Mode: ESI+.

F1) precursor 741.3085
{peak 81.0699 0.89, peak 85.0649 0.57, peak 85.1017 5.13 (C6H13+), peak 89.0602 1.18, peak 95.0855 0.78, peak 99.0803 1.02, peak 117.0549 2.98 (C5H9O3+), peak 129.0521 2.50 (C4H10NaO3+), peak 131.0704 2.09 (C6H11O3+), peak 137.1322 2.02, peak 145.0857 1.47 (C7H13O3+), peak 149.0232 1.42, peak 155.1429 2.47 (C10H19O+), peak 159.1013 1.33, peak 173.1167 0.52, peak 183.1124 0.54, peak 221.0805 0.65, peak 229.1796 25.49 (C13H25O3+), peak 277.0678 2.88, peak 347.1091 1.09, peak 365.1204 34.62, peak 513.1366 24.15, peak 741.3085 100.00 (C37H50NaO14+ (precursor))}
What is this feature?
Likely formula C37H50O14 ([M+Na]+, ion C37H50NaO14+). (p = 0.90). Retention time: 6.7 min.

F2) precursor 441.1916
{peak 93.0703 7.67 (C7H9+), peak 95.0859 5.67 (C7H11+), peak 107.0858 4.90 (C8H11+), peak 119.0857 5.70 (C9H11+), peak 133.1011 5.23 (C10H13+), peak 149.0960 5.74 (C10H13O+), peak 151.0389 12.40 (C8H7O3+), peak 161.0959 5.72 (C11H13O+), peak 175.0389 10.60 (C10H7O3+), peak 183.0804 6.40 (C13H11O+), peak 201.0908 7.86 (C13H13O2+), peak 211.0752 11.90 (C14H11O2+), peak 229.0856 15.47 (C14H13O3+), peak 239.0700 47.92 (C15H11O3+), peak 240.0736 8.14, peak 257.0805 100.00 (C15H13O4+), peak 258.0839 18.80, peak 283.0961 18.84 (C17H15O4+), peak 295.0962 20.28 (C18H15O4+), peak 296.1005 5.03, peak 363.1592 5.94 (C23H23O4+ (C2H6O3 lost)), peak 377.1746 12.02 (C24H25O4+ (CH2O2 + H2O lost)), peak 378.1779 5.86, peak 387.1585 10.70 (C25H23O4+ (3 H2O lost)), peak 405.1693 14.23 (C25H25O5+ (2 H2O lost)), peak 406.1728 9.42, peak 423.1799 4.61 (C25H27O6+ (H2O lost)), peak 424.1832 24.08}
Which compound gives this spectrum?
Likely formula C25H28O7 ([M+H]+, ion C25H29O7+). (p = 0.91). Retention time: 6.4 min.

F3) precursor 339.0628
{peak 193.0495 3.05, peak 197.0593 1.04, peak 211.0749 1.36, peak 221.0441 13.70 (C11H9O5+), peak 225.0544 2.07, peak 229.0855 1.73, peak 239.0699 3.27, peak 242.0570 3.00, peak 243.0648 1.62, peak 249.0390 100.00 (C12H9O6+ (C4H7Cl lost)), peak 253.0490 2.07, peak 257.0804 10.79 (C15H13O4+ (CH3ClO2 lost)), peak 261.0389 5.03 (C13H9O6+ (C3H7Cl lost)), peak 267.0649 9.32, peak 270.0519 5.41, peak 275.0910 3.82, peak 285.0753 47.49 (C16H13O5+ (H3ClO lost)), peak 286.0831 6.39, peak 288.0628 1.70, peak 303.0859 56.01 (C16H15O6+ (HCl lost)), peak 339.0626 96.19 (C16H16ClO6+ (precursor))}
Identity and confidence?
Likely formula C16H15ClO6 ([M+H]+, ion C16H16ClO6+). Class: Naphthopyrans. (p = 0.94). Retention time: 6.5 min.
Ranked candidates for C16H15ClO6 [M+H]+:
COc1cc(O)c2c(c1O)C(=O)C1=C(CC(Cl)C(C)(C)O1)C2=O (in silico), p=0.12
COc1cc2c(c(O)c1O)C(=O)C1=C(OC(C)(C)C(Cl)C1)C2=O (in silico), p=0.06
COc1c(O)cc2c(c1O)C(=O)C1=C(OC(C)(C)C(Cl)C1)C2=O (in silico), p=0.03
none of these, p=0.79

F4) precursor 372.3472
{peak 81.0704 56.35 (C6H9+), peak 83.0860 81.59 (C6H11+), peak 85.1016 14.07 (C6H13+), peak 93.0703 12.37 (C7H9+), peak 95.0859 65.33 (C7H11+), peak 97.1015 100.00 (C7H13+), peak 107.0859 13.34 (C8H11+), peak 109.1014 39.11 (C8H13+), peak 111.1170 51.86 (C8H15+), peak 119.0856 13.29 (C9H11+), peak 121.1013 20.83 (C9H13+), peak 123.1169 23.28 (C9H15+), peak 125.1325 19.67 (C9H17+), peak 133.1012 16.87 (C10H13+), peak 135.1168 20.36 (C10H15+), peak 137.1324 16.33 (C10H17+), peak 147.1168 17.03 (C11H15+), peak 149.1322 13.49 (C11H17+), peak 161.1325 15.69 (C12H17+), peak 175.1481 16.78 (C13H19+), peak 189.1634 9.42 (C14H21+), peak 193.1586 10.07 (C13H21O+), peak 301.2885 24.26 (C22H37+ (H9NO3 lost)), peak 319.2992 52.83 (C22H39O+ (2 H2O + NH3 lost)), peak 336.3254 19.09 (C22H42NO+ (2 H2O lost)), peak 337.3097 15.05 (C22H41O2+ (H2O + NH3 lost)), peak 354.3363 39.77 (C22H44NO2+ (H2O lost)), peak 355.3203 29.81 (C22H43O3+ (NH3 lost))}
What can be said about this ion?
Ion formula C22H46NO3+; adduct and structure open. (p = 1.00). Retention time: 6.7 min.

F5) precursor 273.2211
{peak 84.0813 9.79, peak 95.0859 5.03 (C7H11+), peak 99.0807 3.04, peak 105.0703 4.38 (C8H9+), peak 107.0857 4.43 (C8H11+), peak 109.1015 5.98 (C8H13+), peak 119.0857 5.86 (C9H11+), peak 121.1012 3.77, peak 131.0856 8.07 (C10H11+), peak 133.1013 4.74 (C10H13+), peak 135.1170 3.14, peak 145.1011 59.33 (C11H13+), peak 147.1167 5.84 (C11H15+), peak 157.1010 6.21 (C12H13+), peak 159.1167 20.67 (C12H15+), peak 161.1311 12.19 (C12H17+), peak 171.1161 3.64, peak 173.1327 10.64 (C13H17+), peak 175.1119 2.91, peak 185.1321 4.63 (C14H17+ (C5H12O lost)), peak 199.1479 9.99 (C15H19+ (C4H10O lost)), peak 201.1637 100.00 (C15H21+ (C4H8O lost)), peak 213.1639 3.23, peak 215.1796 3.79, peak 217.1592 9.06 (C15H21O+ (C4H8 lost)), peak 217.1949 11.01 (C16H25+ (C3H4O lost)), peak 255.2106 14.14 (C19H27+ (H2O lost)), peak 273.2209 73.44 (C19H29O+ (precursor))}
What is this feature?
Ion formula C19H29O+; adduct and structure open. (p = 1.00). Retention time: 6.4 min.

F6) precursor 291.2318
{peak 81.0704 10.42 (C6H9+), peak 87.0445 11.96 (C4H7O2+), peak 93.0703 11.25 (C7H9+), peak 95.0859 19.96 (C7H11+), peak 107.0858 24.30 (C8H11+), peak 109.1015 18.68 (C8H13+), peak 119.0857 15.93 (C9H11+), peak 121.1013 30.49 (C9H13+), peak 123.1170 14.21 (C9H15+), peak 127.0754 16.53 (C7H11O2+), peak 131.0854 9.90 (C10H11+), peak 133.1012 16.86 (C10H13+), peak 135.1168 16.19 (C10H15+), peak 145.1011 64.06 (C11H13+), peak 155.1065 34.03 (C9H15O2+), peak 157.1010 9.75 (C12H13+), peak 159.1167 24.95 (C12H15+), peak 161.1324 15.70 (C12H17+), peak 163.1117 9.95 (C11H15O+), peak 173.1323 13.06 (C13H17+), peak 175.1480 29.37 (C13H19+), peak 177.1636 35.30 (C13H21+), peak 199.1481 16.05, peak 201.1636 100.00 (C15H21+ (C4H10O2 lost)), peak 217.1587 14.18 (C15H21O+ (C4H10O lost)), peak 219.1740 29.98 (C15H23O+ (C4H8O lost)), peak 273.2209 33.98 (C19H29O+ (H2O lost)), peak 275.9713 14.36}
Best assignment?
Ion formula C19H31O2+; adduct and structure open. (p = 0.98). Retention time: 6.4 min.

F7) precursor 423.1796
{peak 93.0702 7.45 (C7H9+), peak 95.0859 4.07 (C7H11+), peak 105.0701 3.76, peak 107.0857 4.03 (C8H11+), peak 119.0856 4.95 (C9H11+), peak 133.1011 4.87 (C10H13+), peak 149.0959 4.23 (C10H13O+), peak 151.0388 11.80 (C8H7O3+), peak 153.0546 3.45, peak 161.0958 5.25 (C11H13O+), peak 175.0388 7.32 (C10H7O3+), peak 175.0750 3.88, peak 183.0802 6.43 (C13H11O+), peak 201.0907 9.03 (C13H13O2+), peak 211.0751 13.10 (C14H11O2+), peak 229.0855 16.64 (C14H13O3+), peak 239.0699 51.37 (C15H11O3+), peak 242.0567 3.42, peak 243.1010 3.13, peak 257.0804 100.00 (C15H13O4+), peak 283.0961 14.36 (C17H15O4+), peak 295.0960 18.25 (C18H15O4+), peak 345.1482 3.05, peak 363.1587 6.83 (C23H23O4+ (C2H4O2 lost)), peak 377.1742 13.42 (C24H25O4+ (CH2O2 lost)), peak 387.1583 10.69 (C25H23O4+ (2 H2O lost)), peak 405.1689 16.71 (C25H25O5+ (H2O lost)), peak 423.1797 11.79 (C25H27O6+ (precursor))}
Annotation?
Ion formula C25H27O6+; adduct and structure open. (p = 0.92). Retention time: 6.3 min.

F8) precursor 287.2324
{peak 84.0813 100.00 (C5H10N+), peak 86.0969 2.00, peak 102.0916 8.79 (C5H12NO+), peak 109.1014 8.28 (C8H13+), peak 114.0915 4.36 (C6H12NO+), peak 126.0914 6.46 (C7H12NO+), peak 128.1072 1.90, peak 161.1283 80.08 (C7H17N2O2+), peak 241.0856 1.80, peak 251.0697 1.35, peak 269.0806 4.73, peak 287.2325 17.86 (C15H31N2O3+ (precursor))}
Which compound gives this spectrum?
Ion formula C15H31N2O3+; adduct and structure open. Class: Fatty Acyls. May be an in-source fragment. (p = 0.99). Retention time: 6.6 min.

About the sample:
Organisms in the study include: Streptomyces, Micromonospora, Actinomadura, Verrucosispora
Mass spectrometer: Q Exactive
Study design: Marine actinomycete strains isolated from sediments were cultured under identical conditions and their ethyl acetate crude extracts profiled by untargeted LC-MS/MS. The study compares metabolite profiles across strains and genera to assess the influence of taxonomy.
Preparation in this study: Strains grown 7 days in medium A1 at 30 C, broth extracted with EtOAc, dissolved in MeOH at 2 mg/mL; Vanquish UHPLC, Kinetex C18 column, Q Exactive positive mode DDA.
Material: bacterial culture crude extract
Strain: PTE-009
Extract: ethyl acetate
Medium: medium A1
Time: 7 days
Method: Q Exactive, C18, positive mode
Data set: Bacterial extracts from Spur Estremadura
